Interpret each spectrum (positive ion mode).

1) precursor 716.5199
77.0344 | 0.085
83.0952 | 0.100
93.0918 | 0.081
109.0970 | 0.088
111.1191 | 0.088
113.0967 | 0.180 "C7H13O+"
120.9708 | 0.089
123.1131 | 0.082
125.1339 | 0.082
137.1294 | 0.154
139.1528 | 0.078
183.1700 | 0.114
184.0732 | 0.252
184.1144 | 0.089
216.9196 | 0.104
230.9617 | 0.095
237.2225 | 0.275 "C16H29O+"
248.9978 | 0.081
265.2510 | 0.297 "C18H33O+"
280.2696 | 0.158
281.2600 | 0.091
302.1468 | 0.092
326.2758 | 0.105
335.8423 | 0.095
340.2977 | 0.097 "C24H38N+"
343.0056 | 0.078
393.8916 | 0.095
406.9021 | 0.078
479.1203 | 0.082
532.7338 | 0.082
545.1660 | 0.078
575.5030 | 1.000 "C37H67O4+"
576.5048 | 0.562 "C33H71NO4P+"
577.5037 | 0.182
578.5142 | 0.107 "C36H68NO4+"
714.5308 | 0.079
Annotation: Composition C39H75NO8P+; not identified further. Class: Glycerophospholipids. Retention time: 7.5 min.

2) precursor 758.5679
87.0981 | 0.084
110.0709 | 0.094
120.8593 | 0.079
130.1464 | 0.055
132.9851 | 0.072
135.0019 | 0.072
156.9790 | 0.101
184.0736 | 1.000
185.0732 | 0.086
185.0986 | 0.091
187.1450 | 0.109
217.0807 | 0.068
244.0944 | 0.143
267.1691 | 0.074 "C12H28O4P+"
331.1919 | 0.054
337.2645 | 0.074
338.0352 | 0.064
342.0197 | 0.055
343.1492 | 0.086
357.1458 | 0.059
372.0660 | 0.079
413.2057 | 0.062 "C21H34O6P+"
439.2589 | 0.054
440.1217 | 0.081
444.8258 | 0.067
465.3620 | 0.113
515.0488 | 0.068
530.7672 | 0.081
537.4885 | 0.055 "C34H65O4+"
541.0013 | 0.054
542.0606 | 0.057
577.1459 | 0.059
600.7541 | 0.062
614.5675 | 0.089 "C37H76NO5+"
668.9932 | 0.062
756.6822 | 0.061
Annotation: Lipid: PC 34:2 (C42H80NO8P, [M+H]+). Sum composition; the individual chains are not resolved. Retention time: 6.3 min.

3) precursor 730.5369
51.0390 | 0.043
95.0835 | 0.083
96.0844 | 0.038
109.0989 | 0.037
114.1370 | 0.040
125.1293 | 0.035
127.1073 | 0.046
137.1340 | 0.039
184.0732 | 0.806
191.1775 | 0.040 "C14H23+"
205.1102 | 0.039
206.8951 | 0.035
226.9496 | 0.035
233.2177 | 0.036
237.2174 | 0.062
238.2351 | 0.036
247.2419 | 0.037
261.9311 | 0.044
265.2541 | 0.101
280.2638 | 0.039
294.2809 | 0.085
319.3007 | 0.036
339.2859 | 0.036
364.0116 | 0.037
367.3110 | 0.040
419.3051 | 0.040
426.3807 | 0.036
577.0690 | 0.038
586.8853 | 0.035
589.3487 | 0.042
589.5197 | 1.000 "C38H69O4+"
589.6021 | 0.095
590.5220 | 0.391
591.5249 | 0.188
661.6093 | 0.037
662.6102 | 0.035
Annotation: Composition C40H77NO8P+; not identified further. Class: Glycerophospholipids. Retention time: 13.2 min.

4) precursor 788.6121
157.1161 | 0.131
164.0099 | 0.110 "C4H7NO4P+"
175.1341 | 0.118
184.0725 | 1.000
185.0775 | 0.200
186.0752 | 0.118
220.9936 | 0.116
271.2166 | 0.088
345.1555 | 0.092
396.8166 | 0.086
401.2162 | 0.084
408.9377 | 0.100
434.8788 | 0.120
463.1563 | 0.082
464.3421 | 0.194
465.3493 | 0.090
499.1493 | 0.110
514.2238 | 0.080
523.4689 | 0.108 "C33H63O4+"
524.7850 | 0.071
525.0491 | 0.088
531.7204 | 0.116
534.0515 | 0.073
538.4846 | 0.114
568.8286 | 0.098
592.1517 | 0.078
601.5585 | 0.073 "C40H73O3+"
605.5454 | 0.147
626.6259 | 0.076 "C43H80NO+"
649.5830 | 0.106 "C38H82O5P+"
669.5128 | 0.135
733.0184 | 0.078
733.3359 | 0.082
734.4938 | 0.073
784.5861 | 0.092
785.5956 | 0.112
Annotation: [M+H]+ of PC 36:1, C44H86NO8P (rule-based lipid annotation). Retention time: 7.2 min.

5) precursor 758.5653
117.0934 | 0.057
119.0977 | 0.090
139.0378 | 0.088 "C7H7O3+"
147.1070 | 0.079
167.9820 | 0.142
184.0334 | 0.059
184.0736 | 1.000
185.0748 | 0.070
186.1211 | 0.073
193.1395 | 0.068
205.1160 | 0.064
221.1353 | 0.070
233.1783 | 0.066
258.1136 | 0.059 "C15H16NO3+"
263.1390 | 0.061 "C12H24O4P+"
267.1722 | 0.057
283.2603 | 0.060 "C18H35O2+"
291.2042 | 0.059
311.2639 | 0.061
362.9413 | 0.089
379.9833 | 0.060
404.8515 | 0.066
447.3111 | 0.091
455.1227 | 0.075
507.2646 | 0.059
575.5135 | 0.081
583.4762 | 0.081
616.6387 | 0.064
643.5297 | 0.085 "C41H71O5+"
644.5563 | 0.057
646.5209 | 0.060
695.4717 | 0.061
711.1073 | 0.074
721.5403 | 0.065
755.8127 | 0.056
758.5667 | 0.101 "precursor"
Annotation: phosphatidylcholine; PC 34:2; C42H80NO8P; [M+H]+. Retention time: 10.8 min.

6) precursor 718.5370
81.0692 | 0.112 "C6H9+"
82.0710 | 0.110
95.0904 | 0.139
99.0791 | 0.183 "C6H11O+"
121.0977 | 0.145
123.1208 | 0.248
131.0362 | 0.121
132.0422 | 0.107
135.1196 | 0.139
163.0998 | 0.116
175.1370 | 0.130
184.0740 | 0.170
189.0755 | 0.107 "C8H13O5+"
221.1533 | 0.125 "C14H21O2+"
221.2302 | 0.136
233.1703 | 0.226
247.2508 | 0.125
262.9427 | 0.148
265.2515 | 0.161 "C18H33O+"
276.2751 | 0.130
283.2861 | 0.132
309.2336 | 0.116
313.2746 | 0.114 "C19H37O3+"
314.8660 | 0.121
319.2053 | 0.116 "C23H27O+"
456.8765 | 0.112
497.1708 | 0.130
519.2851 | 0.143
575.4893 | 0.221
577.5186 | 1.000 "C37H69O4+"
578.5209 | 0.570 "C33H73NO4P+"
579.5170 | 0.201
579.5869 | 0.121
580.9540 | 0.161
603.5302 | 0.112
605.5563 | 0.134
Annotation: Composition C39H77NO8P+; not identified further. Class: Glycerophospholipids. Retention time: 12.5 min.

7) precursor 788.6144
86.0955 | 0.107 "C5H12N+"
117.0889 | 0.085
128.1562 | 0.077
131.0711 | 0.112 "C6H11O3+"
153.0661 | 0.084 "C5H14O3P+"
184.0742 | 1.000
184.1145 | 0.074
185.0732 | 0.089
204.0841 | 0.119
222.2276 | 0.065
250.9277 | 0.070
275.0144 | 0.062
291.1096 | 0.072
298.1417 | 0.089
349.3302 | 0.065
383.2106 | 0.067
494.8818 | 0.072
495.1118 | 0.070
531.7802 | 0.069
535.9920 | 0.075
557.0613 | 0.077
584.6249 | 0.075
595.0723 | 0.075
605.5492 | 0.154 "C39H73O4+"
606.5469 | 0.080 "C38H72NO4+"
607.5754 | 0.094 "C43H75O+"
627.5320 | 0.074 "C41H71O4+"
640.7724 | 0.070
659.7198 | 0.065
687.1934 | 0.069
725.4979 | 0.074
761.4749 | 0.090
781.5504 | 0.062
784.5876 | 0.077
786.5853 | 0.089
788.6165 | 0.095 "precursor"
Annotation: PC 36:1, C44H86NO8P, [M+H]+; phosphatidylcholine by its class-specific fragments. Retention time: 7.8 min.

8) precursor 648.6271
80.0431 | 0.030
88.9930 | 0.031
96.0805 | 0.027
97.1023 | 0.025
110.1020 | 0.029
115.0882 | 0.034
125.1471 | 0.025
132.9872 | 0.024
135.1161 | 0.027
149.1343 | 0.032
195.0808 | 0.025
212.2081 | 0.027
216.9195 | 0.026
219.2060 | 0.029
242.7573 | 0.033
250.1123 | 0.029
251.2390 | 0.028
252.2678 | 0.164 "C17H34N+"
253.2742 | 0.085
255.0755 | 0.027
264.2682 | 1.000 "C18H34N+"
265.2704 | 0.198
266.2765 | 0.058
282.2795 | 0.149 "C18H36NO+"
283.2816 | 0.083
283.3315 | 0.027
284.1909 | 0.035
331.3434 | 0.027
338.1261 | 0.033
353.3499 | 0.027
366.3690 | 0.026
600.5876 | 0.041
613.6049 | 0.032
630.6198 | 0.133 "C42H80NO2+ (loss of H2O)"
631.6282 | 0.058
632.6281 | 0.049
Annotation: Level 3: Cer 18:1;O2/24:1 | C42H81NO3 | [M+H]+. Retention time: 12.6 min.

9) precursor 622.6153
75.9114 | 0.120
84.0876 | 0.231
114.0756 | 0.150
137.1314 | 0.160 "C10H17+"
140.9006 | 0.108
147.0108 | 0.140
162.9983 | 0.170
172.1142 | 0.113
175.0316 | 0.113
211.2136 | 0.138
226.9554 | 0.113
232.0054 | 0.108
242.0522 | 0.160
250.2670 | 0.118
252.2695 | 0.260 "C17H34N+"
255.2381 | 0.128
262.2823 | 0.150
264.0237 | 0.142
264.2683 | 1.000 "C18H34N+"
264.3177 | 0.162
265.2752 | 0.221
273.0992 | 0.128
282.2780 | 0.474 "C18H36NO+"
294.9139 | 0.125
320.3322 | 0.140 "C22H42N+"
341.3562 | 0.155
343.2232 | 0.125
443.0462 | 0.128
520.5906 | 0.162
521.5891 | 0.111
573.3846 | 0.172
574.0512 | 0.123
586.5782 | 0.130
605.5977 | 0.111
619.5970 | 0.120
620.6126 | 0.268
Annotation: ceramide; Cer 18:1;O2/22:0; C40H79NO3; [M+H]+. Retention time: 12.9 min.

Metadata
MS platform: maXis
Study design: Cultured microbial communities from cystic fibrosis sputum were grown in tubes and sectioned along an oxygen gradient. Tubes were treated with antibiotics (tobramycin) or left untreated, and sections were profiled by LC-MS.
Run type: blank
Project: 3D WinCF Tubes
Accession: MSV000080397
